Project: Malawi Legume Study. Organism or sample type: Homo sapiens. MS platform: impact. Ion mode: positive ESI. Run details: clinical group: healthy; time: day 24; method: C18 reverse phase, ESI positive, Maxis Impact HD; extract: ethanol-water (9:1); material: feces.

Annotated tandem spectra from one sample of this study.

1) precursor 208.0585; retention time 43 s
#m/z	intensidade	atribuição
125.0561	7
136.0365	6
137.0263	7
144.0448	25	C9H6NO+ loss of CH2O2 + H2O
146.0638	34
152.0706	16	C8H10NO2+ loss of C2O2
162.0552	100	C9H8NO2+ loss of CH2O2
164.1176	9
166.0548	10
180.0406	8
184.9705	6
185.0127	6
190.0492	44	C10H8NO3+ loss of H2O
190.0912	10
198.0309	8
206.0346	8
208.0560	14
Ion formula C10H10NO4+; adduct and structure open.

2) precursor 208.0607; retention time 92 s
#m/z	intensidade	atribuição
144.0444	5	C9H6NO+ loss of CH2O2 + H2O
162.0552	100	C9H8NO2+ loss of CH2O2
163.0590	11
190.0502	30	C10H8NO3+ loss of H2O
208.0605	21	precursor
Ion formula C10H10NO4+; adduct and structure open.

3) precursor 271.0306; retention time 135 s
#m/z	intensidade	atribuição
92.0494	19	C6H6N+ loss of C3H5N3O2S2
108.0445	23	C6H6NO+ loss of C3H5N3OS2
116.0287	6	C3H6N3S+ loss of C6H5NO2S
156.0119	100	C6H6NO2S+ loss of C3H5N3S
157.0131	5
271.0319	36	precursor
Level 2: sulfamethizole | C9H10N4O2S2 | [M+H]+ | Cc1nnc(NS(=O)(=O)c2ccc(N)cc2)s1. Compound class: Benzenoids / Benzene and substituted derivatives.

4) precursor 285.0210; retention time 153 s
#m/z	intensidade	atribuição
92.0504	9	C6H6N+ loss of C4H4ClN3O2S
108.0444	17	C6H6NO+ loss of C4H4ClN3OS
130.0184	3
155.9866	6
156.0114	100	C6H6NO2S+ loss of C4H4ClN3
157.0138	5
251.1641	3
269.1785	3
285.0218	43	precursor
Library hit: Sulfachloropyridazine; C10H9ClN4O2S; [M+H]+; Nc1ccc(S(=O)(=O)Nc2ccc(Cl)nn2)cc1. The isomer Sulfaclozine (Nc1ccc(S(=O)(=O)Nc2cncc(Cl)n2)cc1) fits about as well. Class: Benzenoids > Benzene and substituted derivatives.

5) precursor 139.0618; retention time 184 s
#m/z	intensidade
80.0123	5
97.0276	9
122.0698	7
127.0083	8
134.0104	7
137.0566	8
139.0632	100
Unassigned.

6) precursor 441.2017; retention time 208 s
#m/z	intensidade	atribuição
137.0591	4
145.0272	19	C9H5O2+
146.0338	4
149.0578	6
177.0558	100	C10H9O3+
178.0579	11
193.0187	3
265.1552	42	C14H21N2O3+ loss of C10H8O3
266.1660	7
318.1039	3
363.1142	3
368.2110	3
384.1551	3
400.0226	4
441.2037	72	precursor
Level 3: C24H28N2O6 | [M+H]+ | Diferuloyl putrescine or isomer | COc1cc(C=CC(=O)NCCCCNC(=O)C=Cc2ccc(O)c(OC)c2)ccc1O. (Benzenoids > Phenols)

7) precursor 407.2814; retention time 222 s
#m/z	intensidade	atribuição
121.1016	10	C9H13+
185.1314	8	C14H17+
211.1483	7	C16H19+ loss of C8H20O5
227.1416	9
247.1684	21	C16H23O2+ loss of C8H16O3
254.1648	9
259.1691	9	C17H23O2+ loss of C7H16O3
273.1797	7
286.1584	11
303.1255	11
305.1555	9
336.9726	8
353.2465	39	C24H33O2+ loss of 3 H2O
354.2573	9
371.2587	66	C24H35O3+ loss of 2 H2O
372.2597	12
389.2696	100	C24H37O4+ loss of H2O
390.2751	10
Ion formula C24H39O5+; adduct and structure open.

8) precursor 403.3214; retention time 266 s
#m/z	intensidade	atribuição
97.1016	8	C7H13+
113.0962	19	C7H13O+
121.0992	7
129.0914	17	C7H13O2+
130.9695	8
159.1194	14
161.1343	11
171.1177	13	C13H15+
173.1285	8
215.1781	8	C16H23+ loss of C10H20O3
229.1975	7
337.1108	7
367.2991	25	C26H39O+ loss of 2 H2O
385.2678	12
385.3084	100	C26H41O2+ loss of H2O
386.3156	28
401.3244	8
403.3230	44	precursor
Ion formula C26H43O3+; adduct and structure open.
